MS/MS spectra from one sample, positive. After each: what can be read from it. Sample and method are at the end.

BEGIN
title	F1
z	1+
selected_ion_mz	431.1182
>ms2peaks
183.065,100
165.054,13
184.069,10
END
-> Ion C18H23O12+, likely [M+H]+ of C18H22O12; structure open. Likely class: Organooxygen compounds. Retention 2.8 min.
Fragment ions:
165.054 C9H9O3+
183.065 C9H11O4+

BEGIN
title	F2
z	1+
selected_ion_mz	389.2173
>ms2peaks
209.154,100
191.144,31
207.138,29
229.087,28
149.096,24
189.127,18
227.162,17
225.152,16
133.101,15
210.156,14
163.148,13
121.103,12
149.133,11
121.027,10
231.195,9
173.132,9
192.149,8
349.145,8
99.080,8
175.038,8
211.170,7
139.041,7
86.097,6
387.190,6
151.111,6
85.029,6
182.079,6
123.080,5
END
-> Ion C19H33O8+, likely [M+H]+ of C19H32O8; structure open. Retention 2.0 min.
Fragment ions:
99.080 C6H11O+
121.027 C7H5O2+
123.080 C8H11O+
133.101 C10H13+
149.096 C10H13O+
151.111 C10H15O+
163.148 C12H19+
173.132 C13H17+
175.038 C10H7O3+
189.127 C13H17O+
191.144 C13H19O+
207.138 C13H19O2+
209.154 C13H21O2+
211.170 C13H23O2+
231.195 C13H27O3+

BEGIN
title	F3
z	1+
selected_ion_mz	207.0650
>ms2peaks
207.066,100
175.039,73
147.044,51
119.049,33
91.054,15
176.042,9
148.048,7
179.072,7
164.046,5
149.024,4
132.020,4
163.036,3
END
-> Ion formula C11H11O4+; adduct and structure open. Retention 2.7 min.
Fragment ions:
91.054 C7H7+
119.049 C8H7O+
147.044 C9H7O2+
175.039 C10H7O3+
207.066 precursor

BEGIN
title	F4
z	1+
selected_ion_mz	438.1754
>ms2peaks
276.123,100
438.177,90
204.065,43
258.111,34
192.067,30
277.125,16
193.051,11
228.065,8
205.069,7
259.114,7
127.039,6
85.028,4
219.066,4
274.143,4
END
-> Ion C21H28NO9+, likely [M+H]+ of C21H27NO9; structure open. Retention 2.0 min.
Fragment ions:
85.028 C4H5O2+
127.039 C6H7O3+
193.051 C13H7NO+•
204.065 C11H10NO3+
228.065 C13H10NO3+
258.111 C15H16NO3+
274.143 C16H20NO3+
276.123 C15H18NO4+
438.177 precursor

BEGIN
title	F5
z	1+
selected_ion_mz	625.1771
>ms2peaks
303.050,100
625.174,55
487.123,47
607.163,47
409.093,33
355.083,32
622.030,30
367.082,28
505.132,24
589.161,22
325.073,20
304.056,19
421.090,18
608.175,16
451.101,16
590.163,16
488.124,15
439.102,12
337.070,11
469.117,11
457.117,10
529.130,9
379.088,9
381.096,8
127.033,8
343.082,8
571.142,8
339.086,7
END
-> Ion formula C28H33O16+; adduct and structure open. Retention 1.9 min.
Fragment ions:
303.050 C15H11O7+
337.070 C19H13O6+
339.086 C19H15O6+
343.082 C18H15O7+
367.082 C20H15O7+
379.088 C14H19O12+
381.096 C21H17O7+
457.117 C16H25O15+
469.117 C17H25O15+
487.123 C24H23O11+
505.132 C24H25O12+
571.142 C28H27O13+
590.163 C28H30O14+•
607.163 C28H31O15+
608.175 C28H32O15+•
625.174 precursor

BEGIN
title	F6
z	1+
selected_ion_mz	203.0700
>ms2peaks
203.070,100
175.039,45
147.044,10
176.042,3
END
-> Ion C12H11O3+, likely [M+H]+ of C12H10O3; structure open. Retention 2.1 min.
Candidates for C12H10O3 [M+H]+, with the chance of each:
7-hydroxy-8-prop-2-enylchromen-2-one, C=CCc1c(O)ccc2ccc(=O)oc12, p=0.34
8-methyl-8,9-dihydrofuro[2,3-h]chromen-2-one, CC1Cc2c(ccc3ccc(=O)oc23)O1, p=0.07
6-hydroxy-5-prop-2-enylchromen-4-one, C=CCc1c(O)ccc2occc(=O)c12, p=0.05
6-hydroxy-5-prop-2-enylchromen-2-one, C=CCc1c(O)ccc2oc(=O)ccc12, p=0.04
7-allyloxycoumarin, C=CCOc1ccc2ccc(=O)oc2c1, p=0.04
not listed, p=0.46
Fragment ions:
147.044 C9H7O2+
175.039 C10H7O3+
203.070 precursor

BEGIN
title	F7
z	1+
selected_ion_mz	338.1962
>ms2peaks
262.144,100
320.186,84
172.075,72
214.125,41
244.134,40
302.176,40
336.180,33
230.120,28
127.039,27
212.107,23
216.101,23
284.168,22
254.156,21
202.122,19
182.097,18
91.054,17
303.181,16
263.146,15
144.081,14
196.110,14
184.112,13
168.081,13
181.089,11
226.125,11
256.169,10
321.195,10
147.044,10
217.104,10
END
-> Ion formula probably C18H28NO5+. Retention 2.0 min.
Fragment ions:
91.054 C7H7+
127.039 C6H7O3+
144.081 C10H10N+
147.044 C9H7O2+
168.081 C12H10N+
172.075 C11H10NO+
184.112 C13H14N+
196.110 C11H16O3+•
202.122 C13H16NO+
244.134 C15H18NO2+
256.169 C17H22NO+
262.144 C15H20NO3+
302.176 C18H24NO3+
320.186 C18H26NO4+

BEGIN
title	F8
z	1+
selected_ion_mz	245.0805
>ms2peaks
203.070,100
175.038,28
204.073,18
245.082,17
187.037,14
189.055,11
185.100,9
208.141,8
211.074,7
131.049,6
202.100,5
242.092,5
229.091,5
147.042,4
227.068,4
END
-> Ion formula C14H13O4+; adduct and structure open. Another ion of the same compound would help confirm this. Retention 2.1 min.
Fragment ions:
131.049 C9H7O+
175.038 C10H7O3+
189.055 C11H9O3+
203.070 C12H11O3+
245.082 precursor

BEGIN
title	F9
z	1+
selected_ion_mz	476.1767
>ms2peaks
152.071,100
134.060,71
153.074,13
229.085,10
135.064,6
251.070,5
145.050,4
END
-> Ion formula C20H30NO12+; adduct and structure open. Retention 1.9 min.
Fragment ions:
134.060 C8H8NO+
145.050 C6H9O4+
152.071 C8H10NO2+
229.085 C14H13O3+
251.070 C16H11O3+

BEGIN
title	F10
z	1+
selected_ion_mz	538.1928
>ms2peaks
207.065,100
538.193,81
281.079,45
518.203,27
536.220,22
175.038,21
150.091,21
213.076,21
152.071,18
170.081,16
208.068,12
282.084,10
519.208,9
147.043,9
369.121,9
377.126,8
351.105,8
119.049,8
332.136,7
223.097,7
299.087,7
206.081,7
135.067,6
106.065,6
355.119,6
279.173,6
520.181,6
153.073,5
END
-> Ion C25H32NO12+, likely [M+H]+ of C25H31NO12; structure open. Retention 2.0 min.
Candidates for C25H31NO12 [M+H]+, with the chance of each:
COc1cc(C=CC(=O)OCC2OC(OCc3cnc(C)c(O)c3CO)C(O)C(O)C2O)cc(OC)c1O (in silico), p=0.18
not listed, p=0.82
Fragment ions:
106.065 C7H8N+
119.049 C8H7O+
147.043 C9H7O2+
150.091 C9H12NO+
152.071 C8H10NO2+
170.081 C8H12NO3+
175.038 C10H7O3+
206.081 C11H12NO3+
207.065 C11H11O4+
213.076 C10H13O5+
223.097 C12H15O4+
279.173 C20H23O+
520.181 C25H30NO11+
538.193 precursor

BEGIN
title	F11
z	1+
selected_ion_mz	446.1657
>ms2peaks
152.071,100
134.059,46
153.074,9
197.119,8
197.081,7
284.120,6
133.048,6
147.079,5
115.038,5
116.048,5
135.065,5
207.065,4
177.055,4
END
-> Ion C19H28NO11+, likely [M+H]+ of C19H27NO11; structure open. Retention 2.2 min.
Candidates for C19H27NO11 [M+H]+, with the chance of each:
Lucuminamide, NC(=O)C(OC1OC(COC2OCC(O)C(O)C2O)C(O)C(O)C1O)c1ccccc1, p=0.07
CNc1ccccc1C(=O)OC1OC(COC2OCC(O)C(O)C2O)C(O)C(O)C1O (in silico), p=0.05
CNc1ccccc1C(=O)OC1OC(COC2OCC(O)(CO)C2O)C(O)C(O)C1O (in silico), p=0.03
not listed, p=0.85
Fragment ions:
115.038 C5H7O3+
116.048 C8H6N+
134.059 C8H8NO+
147.079 C10H11O+
152.071 C8H10NO2+
177.055 C10H9O3+
197.081 C10H13O4+
207.065 C11H11O4+

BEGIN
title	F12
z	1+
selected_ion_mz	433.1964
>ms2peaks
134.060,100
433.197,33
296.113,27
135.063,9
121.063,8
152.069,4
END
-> Ion C22H29N2O7+, likely [M+H]+ of C22H28N2O7; structure open. Retention 2.5 min.
Candidates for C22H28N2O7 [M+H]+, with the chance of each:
CNc1ccccc1C(=O)OCC1OC(Oc2ccc(CCN)cc2)C(O)C(O)C1O (in silico), p=0.19
not listed, p=0.81
Fragment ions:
134.060 C8H8NO+
152.069 C8H10NO2+
296.113 C14H18NO6+
433.197 precursor

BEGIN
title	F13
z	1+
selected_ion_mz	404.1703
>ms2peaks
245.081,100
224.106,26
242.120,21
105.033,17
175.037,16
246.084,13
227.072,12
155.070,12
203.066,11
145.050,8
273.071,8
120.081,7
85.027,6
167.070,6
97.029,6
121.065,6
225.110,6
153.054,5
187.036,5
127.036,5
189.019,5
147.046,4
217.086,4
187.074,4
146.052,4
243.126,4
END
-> Ion C21H26NO7+, likely [M+H]+ of C21H25NO7; structure open. Retention 2.3 min.
Candidates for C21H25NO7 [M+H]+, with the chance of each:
O=C(NCC(OC1OC(CO)C(O)C(O)C1O)c1ccccc1)c1ccccc1, p=0.49
not listed, p=0.51
Fragment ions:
85.027 C4H5O2+
97.029 C5H5O2+
105.033 C7H5O+
120.081 C8H10N+
121.065 C8H9O+
153.054 C8H9O3+
155.070 C8H11O3+
167.070 C9H11O3+
187.074 C12H11O2+
217.086 C13H13O3+
224.106 C15H14NO+
245.081 C14H13O4+

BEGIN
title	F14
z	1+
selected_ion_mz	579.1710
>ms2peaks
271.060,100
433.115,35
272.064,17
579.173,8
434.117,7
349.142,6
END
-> Neutral formula C27H30O14 ([M+H]+); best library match Rhoifolin, SMILES CC1OC(OC2C(Oc3cc(O)c4c(=O)cc(-c5ccc(O)cc5)oc4c3)OC(CO)C(O)C2O)C(O)C(O)C1O. No standard was run, so an isomer is possible. Retention 2.7 min.
Fragment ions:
271.060 C15H11O5+
579.173 precursor

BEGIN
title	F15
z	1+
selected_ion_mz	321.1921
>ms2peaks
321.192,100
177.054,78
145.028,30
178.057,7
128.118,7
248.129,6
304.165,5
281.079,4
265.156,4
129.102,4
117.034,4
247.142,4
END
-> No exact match. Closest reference: Feruloyl agmatine, COc1cc(C=CC(=O)NCCCCN=C(N)N)ccc1O ([M+H]+ 307.1765), shifted by +14.0157 (+CH2). That gives C16H24N4O3 ([M+H]+). Most simply one more CH2 (methylated form or homolog), position undetermined. The link is tentative. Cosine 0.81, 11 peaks. Retention 1.9 min.
Fragment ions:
128.118 C6H14N3+
129.102 C6H13N2O+
145.028 C9H5O2+
177.054 C10H9O3+
248.129 C14H18NO3+
304.165 C16H22N3O3+
321.192 precursor

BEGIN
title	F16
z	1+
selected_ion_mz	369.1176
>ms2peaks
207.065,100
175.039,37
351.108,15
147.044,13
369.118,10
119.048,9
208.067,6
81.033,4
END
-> Ion formula C17H21O9+; adduct and structure open. Likely class: Cinnamic acids and derivatives. Retention 2.7 min.
Fragment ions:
81.033 C5H5O+
119.048 C8H7O+
147.044 C9H7O2+
175.039 C10H7O3+
207.065 C11H11O4+
351.108 C17H19O8+
369.118 precursor

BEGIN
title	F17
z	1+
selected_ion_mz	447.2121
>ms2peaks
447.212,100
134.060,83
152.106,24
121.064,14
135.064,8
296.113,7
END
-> Ion C23H31N2O7+, likely [M+H]+ of C23H30N2O7; structure open. Retention 2.6 min.
Candidates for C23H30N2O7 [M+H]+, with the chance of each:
CNCCc1ccc(OC2OC(COC(=O)c3ccccc3NC)C(O)C(O)C2O)cc1 (in silico), p=0.18
not listed, p=0.82
Fragment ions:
121.064 C8H9O+
134.060 C8H8NO+
152.106 C9H14NO+
296.113 C14H18NO6+
447.212 precursor

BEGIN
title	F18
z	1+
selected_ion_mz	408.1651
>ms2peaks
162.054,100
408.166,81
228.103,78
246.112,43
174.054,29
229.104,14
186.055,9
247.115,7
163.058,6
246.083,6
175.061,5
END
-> Ion C20H26NO8+, likely [M+H]+ of C20H25NO8; structure open. Retention 1.8 min.
Fragment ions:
162.054 C9H8NO2+
174.054 C10H8NO2+
186.055 C11H8NO2+
228.103 C14H14NO2+
246.112 C14H16NO3+
408.166 precursor

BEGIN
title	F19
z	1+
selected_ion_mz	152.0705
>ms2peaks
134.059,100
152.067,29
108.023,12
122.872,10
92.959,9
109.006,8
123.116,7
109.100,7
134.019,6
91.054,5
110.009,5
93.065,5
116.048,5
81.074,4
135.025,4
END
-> Ion C8H10NO2+, likely [M+H]+ of C8H9NO2; structure open. Retention 1.9 min.
Candidates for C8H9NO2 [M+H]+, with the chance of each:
N-Methylanthranilic Acid, CNc1ccccc1C(=O)O, p=0.39
(2-carboxyphenyl)-methanidylazanium, [CH2-][NH2+]c1ccccc1C(=O)O, p=0.05
2-Amino-3-methylbenzoic acid, Cc1cccc(C(=O)O)c1N, p=0.03
not listed, p=0.53
Fragment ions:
91.054 C7H7+
134.059 C8H8NO+

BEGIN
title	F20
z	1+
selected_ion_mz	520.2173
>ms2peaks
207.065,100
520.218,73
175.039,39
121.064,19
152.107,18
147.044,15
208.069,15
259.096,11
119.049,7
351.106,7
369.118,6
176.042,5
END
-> Ion C26H34NO10+, likely [M+H]+ of C26H33NO10; structure open. Retention 2.2 min.
Candidates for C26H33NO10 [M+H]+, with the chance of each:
CNCCc1ccc(OC2OC(COC(=O)C=Cc3cc(OC)c(O)c(OC)c3)C(O)C(O)C2O)cc1 (in silico), p=0.21
not listed, p=0.79
Fragment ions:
119.049 C8H7O+
121.064 C8H9O+
147.044 C9H7O2+
152.107 C9H14NO+
175.039 C10H7O3+
207.065 C11H11O4+
259.096 C15H15O4+
351.106 C17H19O8+
369.118 C17H21O9+
520.218 precursor

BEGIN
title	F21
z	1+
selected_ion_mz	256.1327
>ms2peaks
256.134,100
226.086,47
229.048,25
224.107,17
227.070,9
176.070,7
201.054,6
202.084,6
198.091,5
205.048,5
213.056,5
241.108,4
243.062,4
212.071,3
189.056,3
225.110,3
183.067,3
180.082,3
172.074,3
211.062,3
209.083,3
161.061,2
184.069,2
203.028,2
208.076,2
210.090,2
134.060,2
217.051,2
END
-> Ion formula C16H18NO2+; adduct and structure open. Retention 1.8 min.
Fragment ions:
134.060 C8H8NO+
172.074 C11H10NO+
176.070 C10H10NO2+
198.091 C13H12NO+
208.076 C14H10NO+
210.090 C14H12NO+
224.107 C15H14NO+
226.086 C14H12NO2+
256.134 precursor

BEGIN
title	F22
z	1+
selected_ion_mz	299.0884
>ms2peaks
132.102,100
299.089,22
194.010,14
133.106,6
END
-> Ion C13H19N2O2S2+, likely [M+H]+ of C13H18N2O2S2; structure open. Retention 2.3 min.
Candidates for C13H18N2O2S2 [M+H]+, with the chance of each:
OCCN(CCO)CCSc1nc2ccccc2s1 (in silico), p=0.21
not listed, p=0.79
Fragment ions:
132.102 C6H14NO2+
194.010 C9H8NS2+
299.089 precursor

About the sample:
Organism or sample type: Citrus sinensis
Instrument: maXis 4G
Preparation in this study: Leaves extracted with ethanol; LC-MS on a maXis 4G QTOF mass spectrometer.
Material: leaf
Extract: ethanol
Method: maXis 4G LC-MS
Title: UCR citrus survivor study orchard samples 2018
